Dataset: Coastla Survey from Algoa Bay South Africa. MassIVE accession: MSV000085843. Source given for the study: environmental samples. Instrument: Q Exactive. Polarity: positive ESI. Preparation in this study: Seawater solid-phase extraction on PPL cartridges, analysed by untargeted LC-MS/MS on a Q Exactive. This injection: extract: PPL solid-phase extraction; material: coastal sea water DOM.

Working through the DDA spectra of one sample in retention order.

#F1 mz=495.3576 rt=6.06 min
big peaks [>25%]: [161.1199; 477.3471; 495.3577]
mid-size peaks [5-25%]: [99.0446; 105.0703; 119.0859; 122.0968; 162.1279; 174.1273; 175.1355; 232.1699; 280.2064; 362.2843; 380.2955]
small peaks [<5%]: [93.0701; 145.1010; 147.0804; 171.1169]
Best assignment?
Ion C31H47N2O3+, likely [M+H]+ of C31H46N2O3; structure open. Confidence 0.73.
Peaks:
93.0701 C7H9+
99.0446 C5H7O2+
105.0703 C8H9+
119.0859 C9H11+
122.0968 C8H12N+
147.0804 C10H11O+
161.1199 C11H15N+•
162.1279 C11H16N+
171.1169 C13H15+
174.1273 C12H16N+
175.1355 C12H17N+•
232.1699 C15H22NO+
280.2064 C20H26N+
362.2843 C26H36N+
380.2955 C26H38NO+
477.3471 C31H45N2O2+ loss of H2O
495.3577 C31H47N2O3+ precursor

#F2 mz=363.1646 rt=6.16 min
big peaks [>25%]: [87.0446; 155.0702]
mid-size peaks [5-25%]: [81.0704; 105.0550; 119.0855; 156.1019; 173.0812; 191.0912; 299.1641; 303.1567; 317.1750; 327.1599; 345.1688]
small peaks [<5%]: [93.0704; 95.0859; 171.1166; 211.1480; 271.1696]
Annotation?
Ion C16H27O9+, likely [M+H]+ of C16H26O9; structure open. Confidence 0.95.
Peaks:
81.0704 C6H9+
87.0446 C4H7O2+
93.0704 C7H9+
95.0859 C7H11+
105.0550 C4H9O3+
119.0855 C9H11+
155.0702 C8H11O3+
171.1166 C13H15+
173.0812 C8H13O4+
191.0912 C8H15O5+
Possible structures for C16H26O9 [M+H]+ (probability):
CC(O)CC(=O)OC(C)CC(=O)OC(C)CC(=O)OC(C)CC(=O)O: 50%
other: 50%

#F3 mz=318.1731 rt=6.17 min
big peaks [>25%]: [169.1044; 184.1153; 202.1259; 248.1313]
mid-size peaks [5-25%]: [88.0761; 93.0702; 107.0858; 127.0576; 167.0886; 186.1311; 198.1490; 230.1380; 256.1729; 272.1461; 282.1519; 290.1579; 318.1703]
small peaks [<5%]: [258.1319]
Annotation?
Ion C15H28NO4S+, likely [M+H]+ of C15H27NO4S; structure open. Confidence 0.87.
Peaks:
88.0761 C4H10NO+
93.0702 C7H9+
107.0858 C8H11+
127.0576 C7H11S+
167.0886 C10H15S+
169.1044 C10H17S+
184.1153 C10H18NS+
186.1311 C10H20NS+
198.1490 C11H20NO2+
202.1259 C10H20NOS+
248.1313 C11H22NO3S+ loss of C4H6O
256.1729 C14H26NOS+ loss of CH2O3
282.1519 C15H24NO2S+ loss of 2 H2O
318.1703 C15H28NO4S+ precursor

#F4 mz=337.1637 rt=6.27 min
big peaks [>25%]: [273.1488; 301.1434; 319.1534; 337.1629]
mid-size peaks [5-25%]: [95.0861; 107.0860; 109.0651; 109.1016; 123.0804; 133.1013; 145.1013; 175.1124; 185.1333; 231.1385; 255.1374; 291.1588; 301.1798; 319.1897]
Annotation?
Unassigned.

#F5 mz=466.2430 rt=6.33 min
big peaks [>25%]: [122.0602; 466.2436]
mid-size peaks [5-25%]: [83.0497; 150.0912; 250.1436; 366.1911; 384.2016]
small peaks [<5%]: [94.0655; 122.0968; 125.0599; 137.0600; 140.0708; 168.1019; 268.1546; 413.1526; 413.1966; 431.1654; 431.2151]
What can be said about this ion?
Ion formula C24H36NO8+; adduct and structure open. Confidence 0.92.
Peaks:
83.0497 C5H7O+
94.0655 C6H8N+
122.0602 C7H8NO+
122.0968 C8H12N+
137.0600 C8H9O2+
150.0912 C9H12NO+
168.1019 C9H14NO2+
250.1436 C14H20NO3+
268.1546 C14H22NO4+
366.1911 C19H28NO6+
384.2016 C19H30NO7+ loss of C5H6O
413.1966 C24H29O6+ loss of 2 H2O + NH3
466.2436 C24H36NO8+ precursor

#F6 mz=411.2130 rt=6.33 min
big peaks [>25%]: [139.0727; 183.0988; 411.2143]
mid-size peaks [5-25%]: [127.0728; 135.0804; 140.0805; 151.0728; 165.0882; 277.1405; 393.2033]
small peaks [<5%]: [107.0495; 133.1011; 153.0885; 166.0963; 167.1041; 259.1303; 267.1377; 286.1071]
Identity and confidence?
Ion C21H27N6O3+, likely [M+H]+ of C21H26N6O3; structure open. Confidence 0.91.
Peaks:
107.0495 C7H7O+
165.0882 C6H9N6+
167.1041 C6H11N6+
183.0988 C6H11N6O+
259.1303 C12H15N6O+
277.1405 C12H17N6O2+
393.2033 C21H25N6O2+ loss of H2O
411.2143 C21H27N6O3+ precursor
Possible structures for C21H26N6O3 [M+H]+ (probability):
CC(C)(c1ccc(O)cc1)c1ccc(OCC(O)CNc2nc(N)nc(N)n2)cc1 (in silico): 21%
other: 79%

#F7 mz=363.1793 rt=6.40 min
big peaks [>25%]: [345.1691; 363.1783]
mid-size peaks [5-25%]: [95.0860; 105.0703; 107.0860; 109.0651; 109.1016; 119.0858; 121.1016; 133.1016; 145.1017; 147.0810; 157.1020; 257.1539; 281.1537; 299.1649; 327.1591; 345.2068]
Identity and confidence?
Unassigned.

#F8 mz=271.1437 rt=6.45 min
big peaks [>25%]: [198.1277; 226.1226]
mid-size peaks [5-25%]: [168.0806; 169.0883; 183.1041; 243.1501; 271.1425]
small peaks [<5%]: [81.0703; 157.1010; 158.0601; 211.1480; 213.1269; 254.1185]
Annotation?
Ion C16H19N2O2+, likely [M+H]+ of C16H18N2O2; structure open. Confidence 0.89.
Peaks:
157.1010 C12H13+
168.0806 C12H10N+
183.1041 C13H13N+•
198.1277 C14H16N+ loss of C2H3NO2
226.1226 C15H16NO+ loss of CH3NO
243.1501 C15H19N2O+ loss of CO
254.1185 C16H16NO2+ loss of NH3
271.1425 C16H19N2O2+ precursor
Possible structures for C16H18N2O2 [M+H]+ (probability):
CC1=CC(C)(C)N2C(=O)C(NC=O)c3cc(C)cc1c32: 7%
CC(=CCc1ccc2c(c1)NC(=O)C2=C(C)C)C(N)=O: 7%
CC1=CC(C)(C)N2C(=O)C(NC=O)c3c(C)ccc1c32: 7%
other: 79%

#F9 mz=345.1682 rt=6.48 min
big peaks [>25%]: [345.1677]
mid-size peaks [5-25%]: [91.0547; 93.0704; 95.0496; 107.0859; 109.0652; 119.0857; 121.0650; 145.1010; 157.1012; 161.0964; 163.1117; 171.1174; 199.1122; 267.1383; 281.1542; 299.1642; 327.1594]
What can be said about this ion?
Unassigned.

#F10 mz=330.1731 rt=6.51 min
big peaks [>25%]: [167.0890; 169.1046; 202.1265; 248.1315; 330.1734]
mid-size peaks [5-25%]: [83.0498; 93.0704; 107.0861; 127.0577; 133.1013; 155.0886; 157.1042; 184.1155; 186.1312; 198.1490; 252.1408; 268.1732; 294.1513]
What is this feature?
Ion C16H28NO4S+, likely [M+H]+ of C16H27NO4S; structure open. Confidence 0.89.
Peaks:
83.0498 C5H7O+
93.0704 C7H9+
107.0861 C8H11+
127.0577 C7H11S+
155.0886 C9H15S+
157.1042 C9H17S+
167.0890 C10H15S+
169.1046 C10H17S+
184.1155 C10H18NS+
186.1312 C10H20NS+
198.1490 C11H20NO2+
202.1265 C10H20NOS+
248.1315 C11H22NO3S+ loss of C5H6O
268.1732 C15H26NOS+ loss of CH2O3
330.1734 C16H28NO4S+ precursor

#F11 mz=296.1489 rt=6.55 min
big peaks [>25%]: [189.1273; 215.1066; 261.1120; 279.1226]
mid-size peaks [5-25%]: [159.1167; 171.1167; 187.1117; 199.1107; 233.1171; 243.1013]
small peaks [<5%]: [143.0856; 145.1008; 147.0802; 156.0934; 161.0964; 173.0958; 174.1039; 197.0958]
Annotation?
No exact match. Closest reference: Ambrosic acid, C=C(C(=O)O)C1CC2(C)C(=O)CCC23OC1CC3C ([M+NH4]+ 282.1700), shifted by +13.9793 (+O -H2). Formula C15H18O5, [M+NH4]+. Treat the relationship as a lead only.
Peaks:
143.0856 C11H11+
147.0802 C10H11O+
161.0964 C11H13O+
173.0958 C12H13O+
187.1117 C13H15O+
197.0958 C14H13O+ loss of CH9NO4
215.1066 C14H15O2+ loss of CH7NO3
233.1171 C14H17O3+ loss of CH5NO2
243.1013 C15H15O3+ loss of 2 H2O + NH3
261.1120 C15H17O4+ loss of H2O + NH3
279.1226 C15H19O5+ loss of NH3

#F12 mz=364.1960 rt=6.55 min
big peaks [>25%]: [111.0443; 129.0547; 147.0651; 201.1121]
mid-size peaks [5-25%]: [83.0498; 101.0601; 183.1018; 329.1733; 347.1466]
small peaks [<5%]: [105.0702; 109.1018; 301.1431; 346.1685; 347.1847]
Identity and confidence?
Ion C16H30NO8+, likely [M+NH4]+ of C16H26O8; structure open. Class: Carboxylic acids and derivatives. Confidence 0.98.
Peaks:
83.0498 C5H7O+
101.0601 C5H9O2+
111.0443 C6H7O2+
129.0547 C6H9O3+
147.0651 C6H11O4+
183.1018 C10H15O3+
201.1121 C10H17O4+
Possible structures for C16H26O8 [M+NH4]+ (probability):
6-[4-(5-carboxypentanoyloxy)butoxy]-6-oxohexanoic acid, O=C(O)CCCCC(=O)OCCCCOC(=O)CCCCC(=O)O: 37%
6-[3-(5-carboxypentanoyloxy)butoxy]-6-oxohexanoic acid, CC(CCOC(=O)CCCCC(=O)O)OC(=O)CCCCC(=O)O: 10%
other: 53%

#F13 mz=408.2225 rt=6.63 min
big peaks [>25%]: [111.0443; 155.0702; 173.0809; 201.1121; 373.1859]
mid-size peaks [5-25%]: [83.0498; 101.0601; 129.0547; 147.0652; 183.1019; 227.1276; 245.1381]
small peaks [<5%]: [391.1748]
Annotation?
Ion C18H34NO9+, likely [M+NH4]+ of C18H30O9; structure open. Confidence 1.00.
Peaks:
83.0498 C5H7O+
101.0601 C5H9O2+
111.0443 C6H7O2+
129.0547 C6H9O3+
147.0652 C6H11O4+
155.0702 C8H11O3+
173.0809 C8H13O4+
183.1019 C10H15O3+
201.1121 C10H17O4+
227.1276 C12H19O4+
245.1381 C12H21O5+
373.1859 C18H29O8+ loss of H2O + NH3
Possible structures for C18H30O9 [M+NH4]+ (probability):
O=C(O)CCCCC(=O)OCCCCOC(=O)CCCCC(=O)OCCO (in silico): 13%
other: 87%

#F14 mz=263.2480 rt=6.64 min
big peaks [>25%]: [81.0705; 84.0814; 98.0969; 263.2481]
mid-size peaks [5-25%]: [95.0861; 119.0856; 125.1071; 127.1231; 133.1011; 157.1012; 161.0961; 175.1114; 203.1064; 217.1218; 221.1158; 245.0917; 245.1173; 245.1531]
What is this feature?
Ion formula C17H31N2+; adduct and structure open. Confidence 0.99.
Peaks:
81.0705 C6H9+
84.0814 C5H10N+
95.0861 C7H11+
98.0969 C6H12N+
119.0856 C9H11+
125.1071 C7H13N2+
127.1231 C7H15N2+
263.2481 C17H31N2+ precursor

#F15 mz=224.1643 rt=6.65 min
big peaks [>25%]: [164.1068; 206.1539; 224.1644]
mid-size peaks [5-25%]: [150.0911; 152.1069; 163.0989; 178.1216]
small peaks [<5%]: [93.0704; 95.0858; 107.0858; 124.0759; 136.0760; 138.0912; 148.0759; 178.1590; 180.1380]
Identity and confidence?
Ion C13H22NO2+, likely [M+H]+ of C13H21NO2; structure open. Confidence 0.84.
Peaks:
136.0760 C8H10NO+ loss of C5H12O
150.0911 C9H12NO+ loss of C4H10O
152.1069 C9H14NO+ loss of C4H8O
164.1068 C10H14NO+ loss of C3H8O
206.1539 C13H20NO+ loss of H2O
224.1644 C13H22NO2+ precursor

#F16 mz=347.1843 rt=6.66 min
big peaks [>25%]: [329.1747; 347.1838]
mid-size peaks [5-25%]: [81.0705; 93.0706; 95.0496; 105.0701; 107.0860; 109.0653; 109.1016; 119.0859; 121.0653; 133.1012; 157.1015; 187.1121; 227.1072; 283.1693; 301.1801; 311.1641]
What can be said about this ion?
Unassigned.

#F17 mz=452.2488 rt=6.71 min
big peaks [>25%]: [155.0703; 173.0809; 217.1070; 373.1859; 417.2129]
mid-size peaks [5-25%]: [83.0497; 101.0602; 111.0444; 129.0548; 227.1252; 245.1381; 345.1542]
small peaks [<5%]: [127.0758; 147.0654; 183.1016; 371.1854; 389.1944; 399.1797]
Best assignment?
Ion C20H38NO10+, likely [M+NH4]+ of C20H34O10; structure open. Confidence 0.97.
Peaks:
83.0497 C5H7O+
101.0602 C5H9O2+
111.0444 C6H7O2+
129.0548 C6H9O3+
155.0703 C8H11O3+
173.0809 C8H13O4+
183.1016 C10H15O3+
217.1070 C10H17O5+
245.1381 C12H21O5+
373.1859 C18H29O8+ loss of C2H9NO2
417.2129 C20H33O9+ loss of H2O + NH3

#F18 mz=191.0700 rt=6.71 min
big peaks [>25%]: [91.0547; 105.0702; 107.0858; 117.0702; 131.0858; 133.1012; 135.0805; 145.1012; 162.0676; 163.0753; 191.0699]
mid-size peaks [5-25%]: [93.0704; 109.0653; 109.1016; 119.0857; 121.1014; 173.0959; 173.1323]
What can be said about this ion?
Ion formula C11H11O3+; adduct and structure open. Confidence 1.00.
Peaks:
91.0547 C7H7+
93.0704 C7H9+ loss of C4H2O3
105.0702 C8H9+ loss of C3H2O3
107.0858 C8H11+ loss of C3O3
109.0653 C7H9O+ loss of C4H2O2
117.0702 C9H9+ loss of C2H2O3
119.0857 C9H11+ loss of C2O3
162.0676 C10H10O2+•
163.0753 C10H11O2+ loss of CO
191.0699 C11H11O3+ precursor

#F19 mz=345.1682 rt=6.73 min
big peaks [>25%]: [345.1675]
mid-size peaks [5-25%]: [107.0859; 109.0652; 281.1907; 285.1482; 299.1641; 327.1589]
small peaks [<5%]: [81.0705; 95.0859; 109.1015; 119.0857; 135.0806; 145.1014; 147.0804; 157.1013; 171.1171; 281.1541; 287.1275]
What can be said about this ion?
Unknown.

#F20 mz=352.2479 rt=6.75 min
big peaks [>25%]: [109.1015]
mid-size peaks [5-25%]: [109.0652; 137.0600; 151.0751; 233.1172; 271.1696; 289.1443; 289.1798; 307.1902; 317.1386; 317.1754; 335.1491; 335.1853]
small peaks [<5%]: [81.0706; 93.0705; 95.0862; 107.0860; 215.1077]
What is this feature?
Ion C20H34NO4+, likely [M+NH4]+ of C20H30O4; structure open. Confidence 0.94.
Peaks:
107.0860 C8H11+
109.0652 C7H9O+
109.1015 C8H13+
137.0600 C8H9O2+
151.0751 C9H11O2+
271.1696 C18H23O2+ loss of C2H11NO2
289.1798 C18H25O3+ loss of C2H9NO
307.1902 C18H27O4+ loss of C2H7N

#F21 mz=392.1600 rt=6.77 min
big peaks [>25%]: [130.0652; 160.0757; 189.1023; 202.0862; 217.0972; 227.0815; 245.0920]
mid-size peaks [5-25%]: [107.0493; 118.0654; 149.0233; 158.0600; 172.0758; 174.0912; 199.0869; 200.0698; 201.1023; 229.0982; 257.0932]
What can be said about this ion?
Ion C22H22N3O4+, likely [M+H]+ of C22H21N3O4; structure open. Confidence 0.97.
Peaks:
107.0493 C7H7O+
118.0654 C8H8N+
130.0652 C9H8N+
149.0233 C8H5O3+
158.0600 C10H8NO+
160.0757 C10H10NO+
172.0758 C11H10NO+
174.0912 C11H12NO+
189.1023 C11H13N2O+
199.0869 C12H11N2O+
201.1023 C12H13N2O+
202.0862 C12H12NO2+
217.0972 C12H13N2O2+
227.0815 C13H11N2O2+
229.0982 C13H13N2O2+
245.0920 C13H13N2O3+
257.0932 C14H13N2O3+
Possible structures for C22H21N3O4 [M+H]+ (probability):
N#CCCOc1ccc(C2OC(c3c[nH]c4ccccc34)C(=O)NC2CO)cc1: 23%
N#CCCOc1ccc(C(O)C2COC(c3c[nH]c4ccccc34)C(=O)N2)cc1: 13%
other: 64%

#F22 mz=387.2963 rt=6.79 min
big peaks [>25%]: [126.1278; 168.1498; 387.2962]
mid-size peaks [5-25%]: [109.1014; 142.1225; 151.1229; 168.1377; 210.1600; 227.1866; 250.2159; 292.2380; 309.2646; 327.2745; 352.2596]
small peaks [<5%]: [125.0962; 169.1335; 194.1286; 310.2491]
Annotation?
Ion C19H39N4O4+; neutral C19H38N4O4, RDBE 3; structure open.
Peaks:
109.1014 C8H13+
125.0962 C8H13O+
126.1278 C8H16N+
142.1225 C8H16NO+
151.1229 C9H15N2+
168.1377 C10H18NO+
168.1498 C9H18N3+
169.1335 C9H17N2O+
194.1286 C10H16N3O+
210.1600 C11H20N3O+
227.1866 C11H23N4O+
250.2159 C14H26N4+•
292.2380 C17H30N3O+ loss of C2H9NO3
309.2646 C17H33N4O+ loss of C2H6O3
310.2491 C17H32N3O2+ loss of C2H7NO2
352.2596 C19H34N3O3+ loss of H2O + NH3
387.2962 C19H39N4O4+ precursor

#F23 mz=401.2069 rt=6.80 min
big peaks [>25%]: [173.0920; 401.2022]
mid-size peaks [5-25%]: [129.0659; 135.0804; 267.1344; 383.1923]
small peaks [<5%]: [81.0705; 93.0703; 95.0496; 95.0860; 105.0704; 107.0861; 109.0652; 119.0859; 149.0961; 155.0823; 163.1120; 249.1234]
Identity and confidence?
Ion C22H29N2O5+, likely [M+H]+ of C22H28N2O5; structure open. Class: Benzene and substituted derivatives. Confidence 0.96.
Peaks:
129.0659 C5H9N2O2+
173.0920 C7H13N2O3+
267.1344 C13H19N2O4+

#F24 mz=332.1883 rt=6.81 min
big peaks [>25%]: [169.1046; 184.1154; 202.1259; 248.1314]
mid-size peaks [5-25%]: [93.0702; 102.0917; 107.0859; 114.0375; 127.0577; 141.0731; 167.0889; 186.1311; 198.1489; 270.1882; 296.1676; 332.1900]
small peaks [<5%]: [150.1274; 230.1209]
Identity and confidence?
Ion C16H30NO4S+, likely [M+H]+ of C16H29NO4S; structure open. Confidence 0.90.
Peaks:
93.0702 C7H9+
102.0917 C5H12NO+
107.0859 C8H11+
114.0375 C5H8NS+
127.0577 C7H11S+
141.0731 C8H13S+
167.0889 C10H15S+
169.1046 C10H17S+
184.1154 C10H18NS+
186.1311 C10H20NS+
198.1489 C11H20NO2+
202.1259 C10H20NOS+
248.1314 C11H22NO3S+ loss of C5H8O
270.1882 C15H28NOS+ loss of CH2O3
296.1676 C16H26NO2S+ loss of 2 H2O
332.1900 C16H30NO4S+ precursor

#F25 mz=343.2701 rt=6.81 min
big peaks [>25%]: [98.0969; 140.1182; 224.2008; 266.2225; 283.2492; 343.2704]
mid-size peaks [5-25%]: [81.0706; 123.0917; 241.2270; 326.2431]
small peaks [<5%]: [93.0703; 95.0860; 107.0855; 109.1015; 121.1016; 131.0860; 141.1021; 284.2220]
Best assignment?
Ion C17H35N4O3+, likely [M+H]+ of C17H34N4O3; structure open. Confidence 0.82.
Peaks:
81.0706 C6H9+
93.0703 C7H9+
95.0860 C7H11+
98.0969 C6H12N+
107.0855 C8H11+
109.1015 C8H13+
123.0917 C7H11N2+
131.0860 C10H11+
140.1182 C7H14N3+
141.1021 C7H13N2O+
224.2008 C14H26NO+
241.2270 C14H29N2O+
266.2225 C15H28N3O+ loss of C2H7NO2
283.2492 C15H31N4O+ loss of C2H4O2
284.2220 C16H30NO3+ loss of CH5N3
343.2704 C17H35N4O3+ precursor

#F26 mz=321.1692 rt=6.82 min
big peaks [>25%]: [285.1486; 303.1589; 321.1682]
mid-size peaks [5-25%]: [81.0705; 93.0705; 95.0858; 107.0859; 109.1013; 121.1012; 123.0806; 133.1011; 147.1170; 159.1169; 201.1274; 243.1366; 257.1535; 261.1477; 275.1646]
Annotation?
Not annotated.

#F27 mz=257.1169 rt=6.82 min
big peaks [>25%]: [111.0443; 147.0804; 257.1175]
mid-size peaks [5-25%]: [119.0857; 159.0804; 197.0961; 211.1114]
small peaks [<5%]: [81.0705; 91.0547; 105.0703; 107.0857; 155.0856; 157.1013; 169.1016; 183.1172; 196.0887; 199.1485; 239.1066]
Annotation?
Ion formula C16H17O3+; adduct and structure open. Confidence 0.99.
Peaks:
111.0443 C6H7O2+
119.0857 C9H11+
147.0804 C10H11O+
159.0804 C11H11O+ loss of C5H6O2
197.0961 C14H13O+ loss of C2H4O2
211.1114 C15H15O+ loss of CH2O2
257.1175 C16H17O3+ precursor

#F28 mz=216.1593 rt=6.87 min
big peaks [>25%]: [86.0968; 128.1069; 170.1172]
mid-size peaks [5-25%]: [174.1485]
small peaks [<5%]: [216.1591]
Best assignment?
Best structure, with high confidence: Ethyl 3-(N-butylacetamido)propionate, CCCCN(CCC(=O)OCC)C(C)=O (C11H21NO3, [M+H]+). Class: Carboxylic acids and derivatives. Confidence 0.96.
Peaks:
86.0968 C5H12N+
128.1069 C7H14NO+ loss of C4H8O2
170.1172 C9H16NO2+ loss of C2H6O
174.1485 C9H20NO2+ loss of C2H2O
216.1591 C11H22NO3+ precursor
Possible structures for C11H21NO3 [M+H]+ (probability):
Ethyl 3-(N-butylacetamido)propionate, CCCCN(CCC(=O)OCC)C(C)=O: 96%
other: 4%

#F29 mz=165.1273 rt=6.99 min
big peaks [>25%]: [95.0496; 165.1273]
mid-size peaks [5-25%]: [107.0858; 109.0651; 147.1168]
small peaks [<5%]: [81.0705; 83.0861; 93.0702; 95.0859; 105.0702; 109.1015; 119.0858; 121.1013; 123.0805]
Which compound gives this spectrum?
Level 3: related to the [M+H]+ ion of Cashmeran, CC1C(C)(C)C2=C(C(=O)CCC2)C1(C)C, with -C3H6 (-42.0470 Da). Ion C11H17O+, neutral C11H16O.
Peaks:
81.0705 C6H9+ loss of C5H8O
93.0702 C7H9+ loss of C4H8O
95.0496 C6H7O+ loss of C5H10
95.0859 C7H11+ loss of C4H6O
105.0702 C8H9+ loss of C3H8O
107.0858 C8H11+ loss of C3H6O
109.0651 C7H9O+ loss of C4H8
109.1015 C8H13+ loss of C3H4O
119.0858 C9H11+ loss of C2H6O
123.0805 C8H11O+ loss of C3H6
147.1168 C11H15+ loss of H2O
165.1273 C11H17O+ precursor
